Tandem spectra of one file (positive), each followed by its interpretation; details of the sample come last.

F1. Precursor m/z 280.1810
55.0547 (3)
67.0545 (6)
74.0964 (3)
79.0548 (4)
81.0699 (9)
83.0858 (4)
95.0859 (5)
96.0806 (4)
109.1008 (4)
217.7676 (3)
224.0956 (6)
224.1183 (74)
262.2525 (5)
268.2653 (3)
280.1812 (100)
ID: Composition C18H22N3+; not identified further. (p = 0.99). Eluted at 5.1 min.
Peaks: 280.1812 = C18H22N3+ precursor; 224.1183 = C14H14N3+ (C4H8 lost); 109.1008 = C8H13+; 96.0806 = C6H10N+; 95.0859 = C7H11+; 83.0858 = C6H11+; 81.0699 = C6H9+; 79.0548 = C6H7+; 74.0964 = C4H12N+; 67.0545 = C5H7+; 55.0547 = C4H7+

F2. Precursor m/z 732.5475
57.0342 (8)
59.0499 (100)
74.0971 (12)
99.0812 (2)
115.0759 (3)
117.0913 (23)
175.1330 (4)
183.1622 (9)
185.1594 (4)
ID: Best structure, with high confidence: PPG (12), CC(O)COC(C)COC(C)COC(C)COC(C)COC(C)COC(C)COC(C)COC(C)COC(C)COC(C)COC(C)CO (C36H74O13, [M+NH4]+). (p = 0.90). Eluted at 4.7 min.
Peaks: 175.1330 = C9H19O3+; 117.0913 = C6H13O2+; 59.0499 = C3H7O+; 57.0342 = C3H5O+
Chance of each structure for C36H74O13 [M+NH4]+: PPG (12), CC(O)COC(C)COC(C)COC(C)COC(C)COC(C)COC(C)COC(C)COC(C)COC(C)COC(C)COC(C)CO: 0.90; none of these: 0.10

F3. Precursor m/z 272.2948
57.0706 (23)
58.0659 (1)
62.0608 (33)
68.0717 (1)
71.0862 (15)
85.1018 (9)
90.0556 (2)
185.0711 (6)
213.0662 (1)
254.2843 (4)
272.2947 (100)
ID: C17H38NO+; most likely C17H37NO as [M+H]+. No structure assigned. (p = 0.98). Eluted at 4.9 min.
Peaks: 272.2947 = C17H38NO+ precursor; 254.2843 = C17H36N+ (H2O lost); 85.1018 = C6H13+; 71.0862 = C5H11+; 62.0608 = C2H8NO+; 57.0706 = C4H9+
Chance of each structure for C17H37NO [M+H]+: CCCCCCCCCCCCCC(C)NCCO (in silico): 0.12; 2-pentadecoxyethanamine, CCCCCCCCCCCCCCCOCCN: 0.10; none of these: 0.78

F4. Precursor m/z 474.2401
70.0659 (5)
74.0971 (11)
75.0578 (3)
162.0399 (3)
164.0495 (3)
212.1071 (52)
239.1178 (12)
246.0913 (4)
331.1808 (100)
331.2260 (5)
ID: Not annotated. Eluted at 4.5 min.

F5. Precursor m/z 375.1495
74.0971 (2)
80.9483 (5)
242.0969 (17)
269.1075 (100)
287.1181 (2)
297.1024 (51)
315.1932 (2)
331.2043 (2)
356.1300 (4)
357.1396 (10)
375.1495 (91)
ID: C26H19N2O+; most likely C26H18N2O as [M+H]+. No structure assigned. (p = 0.91). Eluted at 5.1 min.
Peaks: 375.1495 = C26H19N2O+ precursor; 357.1396 = C26H17N2+ (H2O lost); 297.1024 = C20H13N2O+ (C6H6 lost); 269.1075 = C19H13N2+; 242.0969 = C18H12N+

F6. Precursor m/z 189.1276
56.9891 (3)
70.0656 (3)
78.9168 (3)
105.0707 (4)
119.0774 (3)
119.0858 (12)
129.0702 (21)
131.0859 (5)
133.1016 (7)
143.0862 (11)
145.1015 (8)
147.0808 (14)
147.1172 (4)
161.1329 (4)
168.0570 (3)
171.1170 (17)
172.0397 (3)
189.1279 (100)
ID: Precursor ion composition C13H17O+; no structure assigned. Eluted at 4.9 min.
Peaks: 189.1279 = C13H17O+ precursor; 171.1170 = C13H15+ (H2O lost); 161.1329 = C12H17+ (CO lost); 147.1172 = C11H15+ (C2H2O lost); 147.0808 = C10H11O+ (C3H6 lost); 145.1015 = C11H13+ (C2H4O lost); 143.0862 = C11H11+ (C2H6O lost); 133.1016 = C10H13+ (C3H4O lost); 131.0859 = C10H11+ (C3H6O lost); 129.0702 = C10H9+ (C3H8O lost); 119.0858 = C9H11+ (C4H6O lost); 105.0707 = C8H9+ (C5H8O lost)

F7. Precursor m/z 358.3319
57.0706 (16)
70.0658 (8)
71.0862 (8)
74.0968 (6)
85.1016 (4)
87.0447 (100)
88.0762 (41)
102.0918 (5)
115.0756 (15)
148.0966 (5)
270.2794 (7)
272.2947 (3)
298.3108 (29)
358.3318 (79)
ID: Ion formula probably C21H44NO3+. (p = 0.52). Eluted at 5.0 min.
Peaks: 358.3318 = C21H44NO3+ precursor; 298.3108 = C19H40NO+ (C2H4O2 lost); 270.2794 = C17H36NO+ (C4H8O2 lost); 148.0966 = C6H14NO3+; 115.0756 = C6H11O2+; 102.0918 = C5H12NO+; 88.0762 = C4H10NO+; 87.0447 = C4H7O2+; 85.1016 = C6H13+; 74.0968 = C4H12N+; 71.0862 = C5H11+; 70.0658 = C4H8N+; 57.0706 = C4H9+
Chance of each structure for C21H43NO3 [M+H]+: CCCCCCCCCCCCCCCN(CCO)CCOC(C)=O (in silico): 0.10; none of these: 0.90

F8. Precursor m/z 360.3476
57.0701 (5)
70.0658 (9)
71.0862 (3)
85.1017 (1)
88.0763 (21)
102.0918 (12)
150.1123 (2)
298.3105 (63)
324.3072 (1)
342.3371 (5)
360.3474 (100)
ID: C21H46NO3+; most likely C21H45NO3 as [M+H]+. No structure assigned. (p = 0.99). Eluted at 4.9 min.
Peaks: 360.3474 = C21H46NO3+ precursor; 342.3371 = C21H44NO2+ (H2O lost); 298.3105 = C19H40NO+ (C2H6O2 lost); 102.0918 = C5H12NO+; 88.0763 = C4H10NO+; 71.0862 = C5H11+; 70.0658 = C4H8N+; 57.0701 = C4H9+
Chance of each structure for C21H45NO3 [M+H]+: CCCCCCCCCCCCCCCN(CCO)CCOCCO (in silico): 0.22; none of these: 0.78

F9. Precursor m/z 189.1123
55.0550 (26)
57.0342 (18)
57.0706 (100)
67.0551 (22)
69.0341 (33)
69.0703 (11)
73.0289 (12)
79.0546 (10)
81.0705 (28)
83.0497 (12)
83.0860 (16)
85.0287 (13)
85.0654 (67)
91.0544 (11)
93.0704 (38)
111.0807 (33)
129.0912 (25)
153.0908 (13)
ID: Composition C9H17O4+; not identified further. (p = 0.99). Eluted at 4.3 min.
Peaks: 153.0908 = C9H13O2+ (2 H2O lost); 129.0912 = C7H13O2+ (C2H4O2 lost); 111.0807 = C7H11O+ (C2H6O3 lost); 93.0704 = C7H9+ (C2H8O4 lost); 91.0544 = C7H7+ (C2H10O4 lost); 85.0654 = C5H9O+; 85.0287 = C4H5O2+; 83.0860 = C6H11+; 83.0497 = C5H7O+; 81.0705 = C6H9+; 79.0546 = C6H7+; 73.0289 = C3H5O2+; 69.0703 = C5H9+; 69.0341 = C4H5O+; 67.0551 = C5H7+; 57.0706 = C4H9+; 57.0342 = C3H5O+; 55.0550 = C4H7+

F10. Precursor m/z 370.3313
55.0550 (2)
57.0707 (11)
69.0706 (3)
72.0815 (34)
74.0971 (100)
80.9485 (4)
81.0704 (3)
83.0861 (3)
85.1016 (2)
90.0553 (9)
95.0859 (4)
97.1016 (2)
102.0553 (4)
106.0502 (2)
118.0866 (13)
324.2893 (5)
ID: C22H44NO3+; most likely C22H43NO3 as [M+H]+. No structure assigned. Likely class: Carboxylic acids and derivatives. (p = 0.99). Eluted at 5.0 min.
Peaks: 118.0866 = C5H12NO2+; 90.0553 = C3H8NO2+; 74.0971 = C4H12N+; 72.0815 = C4H10N+; 57.0707 = C4H9+

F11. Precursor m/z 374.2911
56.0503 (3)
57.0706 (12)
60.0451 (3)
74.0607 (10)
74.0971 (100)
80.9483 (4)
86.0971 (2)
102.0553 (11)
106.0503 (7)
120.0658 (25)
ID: C20H40NO5+; most likely C20H39NO5 as [M+H]+. No structure assigned. Likely class: Carboxylic acids and derivatives. (p = 0.91). Eluted at 4.5 min.
Peaks: 120.0658 = C4H10NO3+; 106.0503 = C3H8NO3+; 102.0553 = C4H8NO2+; 74.0971 = C4H12N+; 74.0607 = C3H8NO+; 57.0706 = C4H9+

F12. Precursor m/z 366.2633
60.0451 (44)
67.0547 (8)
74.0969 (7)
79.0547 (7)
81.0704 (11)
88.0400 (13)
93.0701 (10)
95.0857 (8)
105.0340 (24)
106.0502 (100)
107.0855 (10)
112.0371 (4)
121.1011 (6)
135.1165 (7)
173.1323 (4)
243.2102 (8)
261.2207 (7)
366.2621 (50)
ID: C21H36NO4+; most likely C21H35NO4 as [M+H]+. No structure assigned. Likely class: Carboxylic acids and derivatives. (p = 0.96). Eluted at 4.6 min.
Peaks: 366.2621 = C21H36NO4+ precursor; 135.1165 = C10H15+; 121.1011 = C9H13+; 107.0855 = C8H11+; 106.0502 = C3H8NO3+; 105.0340 = C7H5O+; 95.0857 = C7H11+; 93.0701 = C7H9+; 88.0400 = C3H6NO2+; 81.0704 = C6H9+; 79.0547 = C6H7+; 74.0969 = C4H12N+; 67.0547 = C5H7+; 60.0451 = C2H6NO+

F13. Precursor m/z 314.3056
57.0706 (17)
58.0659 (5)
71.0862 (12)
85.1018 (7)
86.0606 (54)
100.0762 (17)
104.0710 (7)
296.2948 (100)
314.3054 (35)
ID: C19H40NO2+; most likely C19H39NO2 as [M+H]+. No structure assigned. (p = 0.85). Eluted at 4.9 min.
Peaks: 314.3054 = C19H40NO2+ precursor; 296.2948 = C19H38NO+ (H2O lost); 104.0710 = C4H10NO2+; 100.0762 = C5H10NO+; 86.0606 = C4H8NO+; 85.1018 = C6H13+; 71.0862 = C5H11+; 58.0659 = C3H8N+; 57.0706 = C4H9+

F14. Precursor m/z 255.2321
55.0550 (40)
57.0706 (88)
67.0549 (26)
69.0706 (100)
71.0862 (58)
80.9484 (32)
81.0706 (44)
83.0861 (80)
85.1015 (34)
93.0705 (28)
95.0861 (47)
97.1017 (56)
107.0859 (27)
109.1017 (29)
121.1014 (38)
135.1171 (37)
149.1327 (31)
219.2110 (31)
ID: Composition C16H31O2+; not identified further. Likely class: Fatty Acyls. (p = 1.00). Eluted at 5.0 min.
Peaks: 219.2110 = C16H27+ (2 H2O lost); 135.1171 = C10H15+; 121.1014 = C9H13+; 109.1017 = C8H13+; 107.0859 = C8H11+; 97.1017 = C7H13+; 95.0861 = C7H11+; 93.0705 = C7H9+; 85.1015 = C6H13+; 83.0861 = C6H11+; 81.0706 = C6H9+; 71.0862 = C5H11+; 69.0706 = C5H9+; 67.0549 = C5H7+; 57.0706 = C4H9+; 55.0550 = C4H7+

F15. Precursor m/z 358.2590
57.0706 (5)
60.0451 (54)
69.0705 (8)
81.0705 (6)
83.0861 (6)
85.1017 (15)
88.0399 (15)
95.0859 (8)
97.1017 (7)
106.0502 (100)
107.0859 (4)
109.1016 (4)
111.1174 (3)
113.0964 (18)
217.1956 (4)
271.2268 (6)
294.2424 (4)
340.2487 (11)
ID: C19H36NO5+; most likely C19H35NO5 as [M+H]+. No structure assigned. Likely class: Carboxylic acids and derivatives. (p = 0.99). Eluted at 4.5 min.
Peaks: 340.2487 = C19H34NO4+ (H2O lost); 271.2268 = C16H31O3+ (C3H5NO2 lost); 217.1956 = C16H25+; 113.0964 = C7H13O+; 109.1016 = C8H13+; 106.0502 = C3H8NO3+; 97.1017 = C7H13+; 95.0859 = C7H11+; 88.0399 = C3H6NO2+; 85.1017 = C6H13+; 83.0861 = C6H11+; 81.0705 = C6H9+; 69.0705 = C5H9+; 60.0451 = C2H6NO+; 57.0706 = C4H9+
Chance of each structure for C19H35NO5 [M+H]+: CCCCCCC(=O)CCCCCCCCC(=O)NC(CO)C(=O)O (in silico): 0.09; CCCCCCCC(=O)CCCCCCCC(=O)NC(CO)C(=O)O (in silico): 0.03; none of these: 0.88

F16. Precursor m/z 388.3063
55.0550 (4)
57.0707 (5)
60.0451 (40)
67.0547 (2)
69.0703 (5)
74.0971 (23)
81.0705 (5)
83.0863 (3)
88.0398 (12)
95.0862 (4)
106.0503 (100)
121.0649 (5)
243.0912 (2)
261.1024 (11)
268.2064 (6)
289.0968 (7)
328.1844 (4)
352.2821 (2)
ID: C21H42NO5+; most likely C21H41NO5 as [M+H]+. No structure assigned. (p = 0.97). Eluted at 4.7 min.
Peaks: 121.0649 = C8H9O+; 106.0503 = C3H8NO3+; 95.0862 = C7H11+; 88.0398 = C3H6NO2+; 81.0705 = C6H9+; 74.0971 = C4H12N+; 69.0703 = C5H9+; 60.0451 = C2H6NO+; 57.0707 = C4H9+
Chance of each structure for C21H41NO5 [M+H]+: CCCCCCC(O)CCCCCCCCCCC(=O)NC(CO)C(=O)O (in silico): 0.15; CCCCCCCCCCCCCCCC(O)CC(=O)NC(CO)C(=O)O (in silico): 0.05; Mycestericin F, CCCCCCC(=O)CCCCCCCCCCC(O)C(N)(CO)C(=O)O: 0.03; none of these: 0.77

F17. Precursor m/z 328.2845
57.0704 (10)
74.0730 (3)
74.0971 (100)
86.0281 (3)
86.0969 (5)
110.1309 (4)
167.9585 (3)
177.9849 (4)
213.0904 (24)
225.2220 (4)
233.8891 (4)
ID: C19H38NO3+; most likely C19H37NO3 as [M+H]+. No structure assigned. Likely class: Carboxylic acids and derivatives. (p = 0.93). Eluted at 4.3 min.
Peaks: 86.0969 = C5H12N+; 74.0971 = C4H12N+; 57.0704 = C4H9+

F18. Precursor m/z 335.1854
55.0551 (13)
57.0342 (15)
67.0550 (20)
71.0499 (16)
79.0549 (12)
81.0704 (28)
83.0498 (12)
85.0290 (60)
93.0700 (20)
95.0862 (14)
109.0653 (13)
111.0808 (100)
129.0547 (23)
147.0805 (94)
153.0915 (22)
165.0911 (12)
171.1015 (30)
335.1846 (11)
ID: Composition C19H27O5+; not identified further. (p = 0.92). Eluted at 5.0 min.
Peaks: 335.1846 = C19H27O5+ precursor; 171.1015 = C9H15O3+; 165.0911 = C10H13O2+; 153.0915 = C9H13O2+; 147.0805 = C10H11O+; 129.0547 = C6H9O3+; 111.0808 = C7H11O+; 109.0653 = C7H9O+; 95.0862 = C7H11+; 93.0700 = C7H9+; 85.0290 = C4H5O2+; 83.0498 = C5H7O+; 81.0704 = C6H9+; 79.0549 = C6H7+; 71.0499 = C4H7O+; 67.0550 = C5H7+; 57.0342 = C3H5O+; 55.0551 = C4H7+

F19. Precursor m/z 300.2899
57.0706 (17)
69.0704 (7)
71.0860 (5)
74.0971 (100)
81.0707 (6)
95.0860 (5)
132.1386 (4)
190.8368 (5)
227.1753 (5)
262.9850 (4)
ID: Composition C18H38NO2+; not identified further. (p = 1.00). Eluted at 4.7 min.
Peaks: 95.0860 = C7H11+; 81.0707 = C6H9+; 74.0971 = C4H12N+; 71.0860 = C5H11+; 69.0704 = C5H9+; 57.0706 = C4H9+

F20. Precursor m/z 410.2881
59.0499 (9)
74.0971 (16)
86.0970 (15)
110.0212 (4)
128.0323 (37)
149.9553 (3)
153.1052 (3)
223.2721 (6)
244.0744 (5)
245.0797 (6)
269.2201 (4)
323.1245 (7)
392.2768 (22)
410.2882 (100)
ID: C21H41NNaO5+; most likely C21H41NO5 as [M+Na]+. No structure assigned. Likely class: Carboxylic acids and derivatives. This ion alone may not settle the call. (p = 0.92). Eluted at 4.9 min.
Peaks: 410.2882 = C21H41NNaO5+ precursor; 128.0323 = C3H7NNaO3+; 110.0212 = C3H5NNaO2+; 86.0970 = C5H12N+; 74.0971 = C4H12N+; 59.0499 = C3H7O+

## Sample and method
Organism: Bacillus subtilis
Treatment: sulfamethoxazole
Project: ChemProp2-Xenobiotic Metabolism
